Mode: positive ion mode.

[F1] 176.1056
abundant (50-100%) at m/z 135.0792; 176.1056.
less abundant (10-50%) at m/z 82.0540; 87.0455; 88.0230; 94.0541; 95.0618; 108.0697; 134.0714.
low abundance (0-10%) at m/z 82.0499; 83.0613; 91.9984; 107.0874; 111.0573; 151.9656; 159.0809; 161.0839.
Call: Not annotated. Observed at 9 s.

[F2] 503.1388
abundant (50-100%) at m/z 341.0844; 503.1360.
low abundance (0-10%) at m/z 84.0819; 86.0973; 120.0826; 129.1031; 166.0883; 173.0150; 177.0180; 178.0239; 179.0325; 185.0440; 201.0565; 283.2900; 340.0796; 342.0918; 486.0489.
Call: C19H28NaO14+; most likely C19H28O14 as [M+Na]+. No structure assigned. Observed at 33 s.
Peak formulas, by exact mass: 177.0180 = C9H5O4+ | 179.0325 = C7H8NaO4+ | 185.0440 = C8H9O5+ | 341.0844 = C13H18NaO9+ | 342.0918 = C13H19NaO9+• | 503.1360 = precursor
Possible structures for C19H28O14 [M+Na]+ (probability): COc1cc(O)cc(OC2OC(CO)C(O)C(O)C2O)c1OC1OC(CO)C(O)C(O)C1O (in silico): 0.11 | COc1c(OC2OC(CO)C(O)C(O)C2O)ccc(OC2OC(CO)C(O)C(O)C2O)c1O (in silico): 0.04 | COc1cc(OC2OC(CO)C(O)C(O)C2O)cc(O)c1OC1OC(CO)C(O)C(O)C1O (in silico): 0.04 | none of these: 0.81

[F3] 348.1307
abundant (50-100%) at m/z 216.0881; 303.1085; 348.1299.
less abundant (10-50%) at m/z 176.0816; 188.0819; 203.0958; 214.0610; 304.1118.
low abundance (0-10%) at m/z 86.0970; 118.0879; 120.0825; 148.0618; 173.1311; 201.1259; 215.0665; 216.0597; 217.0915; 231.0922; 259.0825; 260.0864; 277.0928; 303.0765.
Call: [M+H]+ of C15H17N5O5: Kinetin Riboside, OCC1OC(n2cnc3c(NCc4ccco4)ncnc32)C(O)C1O, or an isomer much like it. Observed at 33 s.
Peak formulas, by exact mass: 86.0970 = C5H12N+ | 176.0816 = C9H10N3O+ | 188.0819 = C10H10N3O+ | 214.0610 = C11H8N3O2+ | 216.0881 = C10H10N5O+ | 259.0825 = C12H11N4O3+ (C3H7NO2 lost) | 277.0928 = C12H13N4O4+ (C3H5NO lost) | 303.1085 = C14H15N4O4+ (CH3NO lost) | 348.1299 = precursor
Possible structures for C15H17N5O5 [M+H]+ (probability): Kinetin Riboside, OCC1OC(n2cnc3c(NCc4ccco4)ncnc32)C(O)C1O: 0.48 | CC#Cc1nc(N)c2c(C(N)=O)cn(C3OC(CO)C(O)C3O)c2n1: 0.06 | none of these: 0.46

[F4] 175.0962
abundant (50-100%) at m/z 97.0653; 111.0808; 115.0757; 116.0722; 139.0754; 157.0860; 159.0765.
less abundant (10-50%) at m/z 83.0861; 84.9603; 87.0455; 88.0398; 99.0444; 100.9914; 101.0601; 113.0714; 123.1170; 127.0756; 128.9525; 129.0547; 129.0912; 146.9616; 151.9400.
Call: C8H15O4+; most likely C8H14O4 as [M+H]+. No structure assigned. Observed at 36 s.
Peak formulas, by exact mass: 83.0861 = C6H11+ (C2H4O4 lost) | 97.0653 = C6H9O+ (C2H6O3 lost) | 99.0444 = C5H7O2+ (C3H8O2 lost) | 101.0601 = C5H9O2+ (C3H6O2 lost) | 111.0808 = C7H11O+ (CH2O2 + H2O lost) | 115.0757 = C6H11O2+ (C2H4O2 lost) | 127.0756 = C7H11O2+ (CH4O2 lost) | 129.0547 = C6H9O3+ (C2H6O lost) | 129.0912 = C7H13O2+ (CH2O2 lost) | 139.0754 = C8H11O2+ (2 H2O lost) | 157.0860 = C8H13O3+ (H2O lost)

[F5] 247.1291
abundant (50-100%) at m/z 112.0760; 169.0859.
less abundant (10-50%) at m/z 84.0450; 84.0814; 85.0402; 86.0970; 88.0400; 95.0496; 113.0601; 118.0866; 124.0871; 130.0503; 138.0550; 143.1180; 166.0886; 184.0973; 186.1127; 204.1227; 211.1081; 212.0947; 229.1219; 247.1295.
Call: C10H19N2O5+; most likely C10H18N2O5 as [M+H]+. No structure assigned. Likely class: Carboxylic acids and derivatives. Observed at 37 s.
Peak formulas, by exact mass: 84.0450 = C4H6NO+ | 84.0814 = C5H10N+ | 85.0402 = C3H5N2O+ | 86.0970 = C5H12N+ | 88.0400 = C3H6NO2+ | 95.0496 = C6H7O+ | 112.0760 = C6H10NO+ | 113.0601 = C6H9O2+ | 118.0866 = C5H12NO2+ | 130.0503 = C5H8NO3+ | 138.0550 = C7H8NO2+ | 143.1180 = C7H15N2O+ | 169.0859 = C9H13O3+ (CH6N2O2 lost) | 184.0973 = C9H14NO3+ (CH5NO2 lost) | 186.1127 = C9H16NO3+ (CH3NO2 lost) | 204.1227 = C9H18NO4+ (HNCO lost) | 211.1081 = C10H15N2O3+ (2 H2O lost) | 247.1295 = precursor

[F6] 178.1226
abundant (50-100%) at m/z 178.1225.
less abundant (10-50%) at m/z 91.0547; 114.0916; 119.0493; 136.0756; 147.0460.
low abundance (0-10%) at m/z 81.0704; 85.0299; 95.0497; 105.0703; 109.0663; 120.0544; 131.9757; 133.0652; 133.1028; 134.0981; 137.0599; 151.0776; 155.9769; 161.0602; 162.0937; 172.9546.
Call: C11H16NO+; most likely C11H15NO as [M+H]+. No structure assigned. Observed at 37 s.
Peak formulas, by exact mass: 81.0704 = C6H9+ (C5H7NO lost) | 91.0547 = C7H7+ (C4H9NO lost) | 95.0497 = C6H7O+ (C5H9N lost) | 105.0703 = C8H9+ (C3H7NO lost) | 114.0916 = C6H12NO+ (C5H4 lost) | 119.0493 = C8H7O+ (C3H9N lost) | 133.0652 = C9H9O+ (C2H7N lost) | 136.0756 = C8H10NO+ (C3H6 lost) | 178.1225 = precursor

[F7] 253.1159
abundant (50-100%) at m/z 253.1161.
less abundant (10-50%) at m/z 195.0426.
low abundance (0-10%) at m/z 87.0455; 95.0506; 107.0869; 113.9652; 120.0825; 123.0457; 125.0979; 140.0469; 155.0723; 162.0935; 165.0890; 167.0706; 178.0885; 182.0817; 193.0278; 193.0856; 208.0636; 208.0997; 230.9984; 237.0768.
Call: Not annotated. Observed at 40 s.

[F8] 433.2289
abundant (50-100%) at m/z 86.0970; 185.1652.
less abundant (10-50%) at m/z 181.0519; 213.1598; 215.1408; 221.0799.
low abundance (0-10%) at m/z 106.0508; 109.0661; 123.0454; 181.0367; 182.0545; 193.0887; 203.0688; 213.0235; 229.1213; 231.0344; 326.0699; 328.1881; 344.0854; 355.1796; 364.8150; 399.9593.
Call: C18H33N4O8+; most likely C18H32N4O8 as [M+H]+. No structure assigned. Observed at 43 s.
Peak formulas, by exact mass: 86.0970 = C5H12N+ | 106.0508 = C3H8NO3+ | 185.1652 = C10H21N2O+ | 213.1598 = C11H21N2O2+ | 221.0799 = C10H11N3O3+•

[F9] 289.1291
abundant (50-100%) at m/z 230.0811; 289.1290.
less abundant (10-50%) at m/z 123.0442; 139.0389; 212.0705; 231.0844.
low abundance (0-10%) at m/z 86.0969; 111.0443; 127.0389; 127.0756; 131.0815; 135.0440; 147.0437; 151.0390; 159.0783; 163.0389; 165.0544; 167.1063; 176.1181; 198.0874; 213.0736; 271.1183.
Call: Ion formula C14H17N4O3+; adduct and structure open. Observed at 47 s.
Peak formulas, by exact mass: 86.0969 = C5H12N+ | 123.0442 = C7H7O2+ | 135.0440 = C8H7O2+ | 139.0389 = C7H7O3+ | 151.0390 = C8H7O3+ | 176.1181 = C10H14N3+ | 212.0705 = C13H10NO2+ (CH7N3O lost) | 230.0811 = C13H12NO3+ (CH5N3 lost) | 271.1183 = C14H15N4O2+ (H2O lost) | 289.1290 = precursor

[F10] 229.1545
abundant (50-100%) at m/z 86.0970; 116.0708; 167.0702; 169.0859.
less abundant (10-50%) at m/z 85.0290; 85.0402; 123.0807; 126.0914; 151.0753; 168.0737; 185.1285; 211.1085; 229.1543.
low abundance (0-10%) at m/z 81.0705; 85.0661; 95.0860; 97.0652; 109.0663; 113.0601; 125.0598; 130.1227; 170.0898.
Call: C11H21N2O3+; most likely C11H20N2O3 as [M+H]+. No structure assigned. Likely class: Carboxylic acids and derivatives. Observed at 48 s.
Peak formulas, by exact mass: 81.0705 = C6H9+ | 85.0290 = C4H5O2+ | 85.0402 = C3H5N2O+ | 86.0970 = C5H12N+ | 95.0860 = C7H11+ | 97.0652 = C6H9O+ | 113.0601 = C6H9O2+ | 116.0708 = C5H10NO2+ | 125.0598 = C7H9O2+ | 126.0914 = C7H12NO+ | 130.1227 = C7H16NO+ (C4H5NO2 lost) | 151.0753 = C9H11O2+ (C2H10N2O lost) | 169.0859 = C9H13O3+ (C2H8N2 lost) | 185.1285 = C9H17N2O2+ (C2H4O lost) | 229.1543 = precursor

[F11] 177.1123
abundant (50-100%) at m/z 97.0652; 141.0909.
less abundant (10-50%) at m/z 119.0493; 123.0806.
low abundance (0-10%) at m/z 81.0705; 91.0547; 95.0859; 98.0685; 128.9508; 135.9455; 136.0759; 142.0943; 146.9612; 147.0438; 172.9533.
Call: C8H17O4+; most likely C8H16O4 as [M+H]+. No structure assigned. Observed at 49 s.
Peak formulas, by exact mass: 81.0705 = C6H9+ (C2H8O4 lost) | 91.0547 = C7H7+ (CH10O4 lost) | 95.0859 = C7H11+ (CH6O4 lost) | 97.0652 = C6H9O+ (C2H8O3 lost) | 141.0909 = C8H13O2+ (2 H2O lost)
Possible structures for C8H16O4 [M+H]+ (probability): CC(O)C1(O)CCC(O)OC1C (in silico): 0.18 | 2,3-Dihydropyrenophorolic acid, CC(O)CCC(O)CCC(=O)O: 0.04 | none of these: 0.78

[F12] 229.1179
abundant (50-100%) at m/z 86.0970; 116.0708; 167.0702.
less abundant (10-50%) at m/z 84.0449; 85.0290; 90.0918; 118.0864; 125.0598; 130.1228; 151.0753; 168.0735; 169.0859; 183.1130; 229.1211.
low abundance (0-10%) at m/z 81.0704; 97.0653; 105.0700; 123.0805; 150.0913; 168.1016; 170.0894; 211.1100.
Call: C10H17N2O4+; most likely C10H16N2O4 as [M+H]+. No structure assigned. Observed at 52 s.
Peak formulas, by exact mass: 81.0704 = C6H9+ | 84.0449 = C4H6NO+ | 85.0290 = C4H5O2+ | 86.0970 = C5H12N+ | 90.0918 = C4H12NO+ | 97.0653 = C6H9O+ | 105.0700 = C8H9+ | 116.0708 = C5H10NO2+ | 118.0864 = C5H12NO2+ | 125.0598 = C7H9O2+ | 130.1228 = C7H16NO+ (C3HNO3 lost) | 150.0913 = C9H12NO+ (CH5NO3 lost) | 151.0753 = C9H11O2+ (CH6N2O2 lost) | 167.0702 = C9H11O3+ (CH6N2O lost) | 168.1016 = C9H14NO2+ (CH3NO2 lost) | 169.0859 = C9H13O3+ (CH4N2O lost) | 183.1130 = C9H15N2O2+ (CH2O2 lost) | 229.1211 = precursor

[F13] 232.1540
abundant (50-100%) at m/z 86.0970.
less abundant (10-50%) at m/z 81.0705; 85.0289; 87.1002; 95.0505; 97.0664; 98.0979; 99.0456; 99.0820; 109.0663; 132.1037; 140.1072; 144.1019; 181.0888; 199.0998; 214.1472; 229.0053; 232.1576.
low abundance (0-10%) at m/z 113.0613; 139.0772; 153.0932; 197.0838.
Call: Ion formula C11H22NO4+; adduct and structure open. Likely class: Carboxylic acids and derivatives. Observed at 52 s.
Peak formulas, by exact mass: 81.0705 = C6H9+ | 85.0289 = C4H5O2+ | 86.0970 = C5H12N+ | 140.1072 = C8H14NO+ (C3H8O3 lost) | 144.1019 = C7H14NO2+ (C4H8O2 lost)

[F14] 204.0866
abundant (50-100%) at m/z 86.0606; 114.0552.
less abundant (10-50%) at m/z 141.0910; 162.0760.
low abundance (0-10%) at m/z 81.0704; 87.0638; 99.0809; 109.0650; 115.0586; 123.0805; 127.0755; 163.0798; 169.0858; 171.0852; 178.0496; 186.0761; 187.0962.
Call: Ion formula C8H14NO5+; adduct and structure open. Likely class: Carboxylic acids and derivatives. Observed at 56 s.
Peak formulas, by exact mass: 81.0704 = C6H9+ | 86.0606 = C4H8NO+ | 109.0650 = C7H9O+ (CH5NO4 lost) | 114.0552 = C5H8NO2+ (C3H6O3 lost) | 162.0760 = C6H12NO4+ (C2H2O lost) | 186.0761 = C8H12NO4+ (H2O lost)

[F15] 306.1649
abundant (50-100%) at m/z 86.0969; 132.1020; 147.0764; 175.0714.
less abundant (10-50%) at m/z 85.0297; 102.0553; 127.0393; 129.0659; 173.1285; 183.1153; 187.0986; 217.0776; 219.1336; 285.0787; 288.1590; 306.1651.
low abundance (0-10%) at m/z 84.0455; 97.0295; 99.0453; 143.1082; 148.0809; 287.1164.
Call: C12H24N3O6+; most likely C12H23N3O6 as [M+H]+. No structure assigned. Likely class: Polypeptides. Observed at 58 s.
Peak formulas, by exact mass: 86.0969 = C5H12N+ | 97.0295 = C5H5O2+ | 102.0553 = C4H8NO2+ | 127.0393 = C6H7O3+ | 129.0659 = C5H9N2O2+ | 132.1020 = C6H14NO2+ | 147.0764 = C5H11N2O3+ | 173.1285 = C8H17N2O2+ | 175.0714 = C6H11N2O4+ | 219.1336 = C9H19N2O4+ (C3H5NO2 lost) | 306.1651 = precursor
Possible structures for C12H23N3O6 [M+H]+ (probability): Ser-Ser-Leu, CC(C)CC(NC(=O)C(CO)NC(=O)C(N)CO)C(=O)O: 0.14 | Ser-Ser-Ile, CCC(C)C(NC(=O)C(CO)NC(=O)C(N)CO)C(=O)O: 0.07 | none of these: 0.79

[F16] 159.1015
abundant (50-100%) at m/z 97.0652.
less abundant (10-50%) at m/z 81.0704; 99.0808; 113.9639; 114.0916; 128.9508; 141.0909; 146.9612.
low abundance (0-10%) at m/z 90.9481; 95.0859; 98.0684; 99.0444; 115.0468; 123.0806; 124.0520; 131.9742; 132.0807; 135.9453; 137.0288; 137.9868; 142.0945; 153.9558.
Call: C8H15O3+; most likely C8H14O3 as [M+H]+. No structure assigned. Observed at 67 s.
Peak formulas, by exact mass: 81.0704 = C6H9+ (C2H6O3 lost) | 95.0859 = C7H11+ (CH2O2 + H2O lost) | 97.0652 = C6H9O+ (C2H6O2 lost) | 99.0444 = C5H7O2+ (C3H8O lost) | 99.0808 = C6H11O+ (C2H4O2 lost) | 141.0909 = C8H13O2+ (H2O lost)

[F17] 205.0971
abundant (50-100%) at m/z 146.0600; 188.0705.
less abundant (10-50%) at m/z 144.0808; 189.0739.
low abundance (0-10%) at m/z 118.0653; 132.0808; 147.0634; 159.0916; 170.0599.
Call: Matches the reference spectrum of Tryptophan. Formula C11H12N2O2, ion [M+H]+, structure NC(Cc1c[nH]c2ccccc12)C(=O)O. Ambiguous: O=C(O)CNCc1c[nH]c2ccccc12 fits too. Belongs to Organoheterocyclic compounds > Indoles and derivatives. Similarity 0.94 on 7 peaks. Observed at 69 s.
Peak formulas, by exact mass: 118.0653 = C8H8N+ (C3H5NO2 lost) | 132.0808 = C9H10N+ (C2H3NO2 lost) | 144.0808 = C10H10N+ (CH3NO2 lost) | 146.0600 = C9H8NO+ (C2H5NO lost) | 159.0916 = C10H11N2+ (CH2O2 lost) | 170.0599 = C11H8NO+ (H2O + NH3 lost) | 188.0705 = C11H10NO2+ (NH3 lost)

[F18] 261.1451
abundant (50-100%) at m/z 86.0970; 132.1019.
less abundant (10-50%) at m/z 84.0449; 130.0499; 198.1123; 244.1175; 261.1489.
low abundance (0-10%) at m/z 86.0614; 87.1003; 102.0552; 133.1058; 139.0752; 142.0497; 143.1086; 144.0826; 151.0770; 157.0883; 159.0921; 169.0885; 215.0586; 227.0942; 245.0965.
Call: gamma-Glutamylleucine, C11H20N2O5, [M+H]+, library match (level 2). SMILES CC(C)CC(N=C(O)CCC(N)C(=O)O)C(=O)O Stereochemistry is not determined. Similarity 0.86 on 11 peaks. Observed at 74 s.
Peak formulas, by exact mass: 84.0449 = C4H6NO+ | 86.0970 = C5H12N+ | 102.0552 = C4H8NO2+ | 130.0499 = C5H8NO3+ | 132.1019 = C6H14NO2+ | 142.0497 = C6H8NO3+ | 198.1123 = C10H16NO3+ (CH5NO2 lost) | 244.1175 = C11H18NO5+ (NH3 lost)

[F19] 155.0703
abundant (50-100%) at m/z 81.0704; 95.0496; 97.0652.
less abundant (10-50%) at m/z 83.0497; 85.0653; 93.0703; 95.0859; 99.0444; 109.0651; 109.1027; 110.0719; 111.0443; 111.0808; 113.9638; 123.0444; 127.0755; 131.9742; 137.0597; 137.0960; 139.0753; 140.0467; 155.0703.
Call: Ion formula C8H11O3+; adduct and structure open. Observed at 81 s.
Peak formulas, by exact mass: 81.0704 = C6H9+ (C2H2O3 lost) | 83.0497 = C5H7O+ (C3H4O2 lost) | 85.0653 = C5H9O+ (C3H2O2 lost) | 93.0703 = C7H9+ (CH2O3 lost) | 95.0496 = C6H7O+ (C2H4O2 lost) | 97.0652 = C6H9O+ (C2H2O2 lost) | 99.0444 = C5H7O2+ (C3H4O lost) | 109.0651 = C7H9O+ (CH2O2 lost) | 111.0443 = C6H7O2+ (C2H4O lost) | 111.0808 = C7H11O+ (CO2 lost) | 123.0444 = C7H7O2+ (CH4O lost) | 127.0755 = C7H11O2+ (CO lost) | 137.0597 = C8H9O2+ (H2O lost) | 140.0467 = C7H8O3+• | 155.0703 = precursor

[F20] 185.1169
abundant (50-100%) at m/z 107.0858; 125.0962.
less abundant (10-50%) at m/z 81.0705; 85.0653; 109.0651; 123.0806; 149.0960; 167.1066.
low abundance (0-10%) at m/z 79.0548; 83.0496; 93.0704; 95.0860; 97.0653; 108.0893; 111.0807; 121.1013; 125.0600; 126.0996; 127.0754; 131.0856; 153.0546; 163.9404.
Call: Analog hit: 3-hydroxy-4-decenoic acid | CCCCCC=CC(O)CC(=O)O | [M+H-H2O]+ | delta +15.9949 | +O. Ion formula C10H17O3+. Treat the relationship as a lead only. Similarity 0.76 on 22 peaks. Observed at 85 s.
Peak formulas, by exact mass: 79.0548 = C6H7+ | 81.0705 = C6H9+ | 83.0496 = C5H7O+ | 85.0653 = C5H9O+ | 93.0704 = C7H9+ (C3H8O3 lost) | 95.0860 = C7H11+ (C3H6O3 lost) | 97.0653 = C6H9O+ (C4H8O2 lost) | 107.0858 = C8H11+ (C2H6O3 lost) | 109.0651 = C7H9O+ (C3H8O2 lost) | 111.0807 = C7H11O+ (C3H6O2 lost) | 125.0600 = C7H9O2+ (C3H8O lost) | 127.0754 = C7H11O2+ (C3H6O lost) | 131.0856 = C10H11+ (3 H2O lost) | 149.0960 = C10H13O+ (2 H2O lost) | 167.1066 = C10H15O2+ (H2O lost)

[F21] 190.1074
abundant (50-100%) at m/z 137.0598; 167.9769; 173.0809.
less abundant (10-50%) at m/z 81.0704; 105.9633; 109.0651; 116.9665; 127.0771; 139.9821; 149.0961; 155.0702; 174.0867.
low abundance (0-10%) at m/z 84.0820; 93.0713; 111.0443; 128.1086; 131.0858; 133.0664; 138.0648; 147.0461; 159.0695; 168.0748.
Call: C8H16NO4+; most likely C8H12O4 as [M+NH4]+. No structure assigned. Observed at 87 s.
Peak formulas, by exact mass: 81.0704 = C6H9+ | 109.0651 = C7H9O+ (CH7NO3 lost) | 111.0443 = C6H7O2+ (C2H9NO2 lost) | 137.0598 = C8H9O2+ (2 H2O + NH3 lost) | 155.0702 = C8H11O3+ (H2O + NH3 lost) | 173.0809 = C8H13O4+ (NH3 lost)

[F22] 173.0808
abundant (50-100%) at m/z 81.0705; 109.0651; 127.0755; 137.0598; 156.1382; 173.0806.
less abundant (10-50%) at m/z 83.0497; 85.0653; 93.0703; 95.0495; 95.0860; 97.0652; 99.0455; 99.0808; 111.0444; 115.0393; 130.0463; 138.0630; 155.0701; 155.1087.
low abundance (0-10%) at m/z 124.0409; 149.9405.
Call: Ion formula C8H13O4+; adduct and structure open. Observed at 87 s.
Peak formulas, by exact mass: 81.0705 = C6H9+ (C2H4O4 lost) | 83.0497 = C5H7O+ (C3H6O3 lost) | 85.0653 = C5H9O+ (C3H4O3 lost) | 93.0703 = C7H9+ (CH4O4 lost) | 95.0495 = C6H7O+ (C2H6O3 lost) | 95.0860 = C7H11+ (CH2O4 lost) | 97.0652 = C6H9O+ (C2H4O3 lost) | 99.0808 = C6H11O+ (C2H2O3 lost) | 109.0651 = C7H9O+ (CH2O2 + H2O lost) | 111.0444 = C6H7O2+ (C2H6O2 lost) | 115.0393 = C5H7O3+ (C3H6O lost) | 127.0755 = C7H11O2+ (CH2O2 lost) | 137.0598 = C8H9O2+ (2 H2O lost) | 155.0701 = C8H11O3+ (H2O lost) | 173.0806 = precursor

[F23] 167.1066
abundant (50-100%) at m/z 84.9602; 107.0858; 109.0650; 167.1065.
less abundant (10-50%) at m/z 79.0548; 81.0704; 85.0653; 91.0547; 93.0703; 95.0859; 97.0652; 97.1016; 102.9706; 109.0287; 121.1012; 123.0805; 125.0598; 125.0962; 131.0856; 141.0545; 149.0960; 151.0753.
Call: C10H15O2+; most likely C10H14O2 as [M+H]+. No structure assigned. Observed at 87 s.
Peak formulas, by exact mass: 79.0548 = C6H7+ (C4H8O2 lost) | 81.0704 = C6H9+ (C4H6O2 lost) | 85.0653 = C5H9O+ (C5H6O lost) | 91.0547 = C7H7+ (C3H8O2 lost) | 93.0703 = C7H9+ (C3H6O2 lost) | 95.0859 = C7H11+ (C3H4O2 lost) | 97.0652 = C6H9O+ (C4H6O lost) | 97.1016 = C7H13+ (C3H2O2 lost) | 107.0858 = C8H11+ (C2H4O2 lost) | 109.0287 = C6H5O2+ (C4H10 lost) | 109.0650 = C7H9O+ (C3H6O lost) | 125.0598 = C7H9O2+ (C3H6 lost) | 131.0856 = C10H11+ (2 H2O lost) | 149.0960 = C10H13O+ (H2O lost) | 151.0753 = C9H11O2+ (CH4 lost) | 167.1065 = precursor

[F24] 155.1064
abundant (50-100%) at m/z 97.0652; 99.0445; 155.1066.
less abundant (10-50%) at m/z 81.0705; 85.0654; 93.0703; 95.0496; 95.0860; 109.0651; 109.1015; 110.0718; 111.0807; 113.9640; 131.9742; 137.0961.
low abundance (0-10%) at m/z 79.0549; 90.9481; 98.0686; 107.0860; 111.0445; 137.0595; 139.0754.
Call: Ion formula C9H15O2+; adduct and structure open. Observed at 92 s.
Peak formulas, by exact mass: 79.0549 = C6H7+ (C3H8O2 lost) | 81.0705 = C6H9+ (C3H6O2 lost) | 85.0654 = C5H9O+ (C4H6O lost) | 93.0703 = C7H9+ (C2H6O2 lost) | 95.0496 = C6H7O+ (C3H8O lost) | 95.0860 = C7H11+ (C2H4O2 lost) | 97.0652 = C6H9O+ (C3H6O lost) | 99.0445 = C5H7O2+ (C4H8 lost) | 107.0860 = C8H11+ (CH4O2 lost) | 109.0651 = C7H9O+ (C2H6O lost) | 109.1015 = C8H13+ (CH2O2 lost) | 111.0445 = C6H7O2+ (C3H8 lost) | 111.0807 = C7H11O+ (C2H4O lost) | 137.0961 = C9H13O+ (H2O lost) | 139.0754 = C8H11O2+ (CH4 lost) | 155.1066 = precursor

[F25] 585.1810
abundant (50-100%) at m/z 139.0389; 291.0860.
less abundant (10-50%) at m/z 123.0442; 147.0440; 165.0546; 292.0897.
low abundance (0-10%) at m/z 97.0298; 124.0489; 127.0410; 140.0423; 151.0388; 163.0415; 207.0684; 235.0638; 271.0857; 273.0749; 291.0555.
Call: Ion formula C26H33O15+; adduct and structure open. Observed at 92 s.
Peak formulas, by exact mass: 123.0442 = C7H7O2+ | 139.0389 = C7H7O3+ | 147.0440 = C9H7O2+ | 151.0388 = C8H7O3+ | 165.0546 = C9H9O3+ | 273.0749 = C15H13O5+ | 291.0860 = C15H15O6+

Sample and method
Organism: Homo sapiens
Mass spectrometer: Q Exactive
Study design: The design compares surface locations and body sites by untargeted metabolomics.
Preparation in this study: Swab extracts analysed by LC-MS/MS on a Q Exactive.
Material: skin swab
Area: right
Dataset: MS Human habitat Group 3
Keywords: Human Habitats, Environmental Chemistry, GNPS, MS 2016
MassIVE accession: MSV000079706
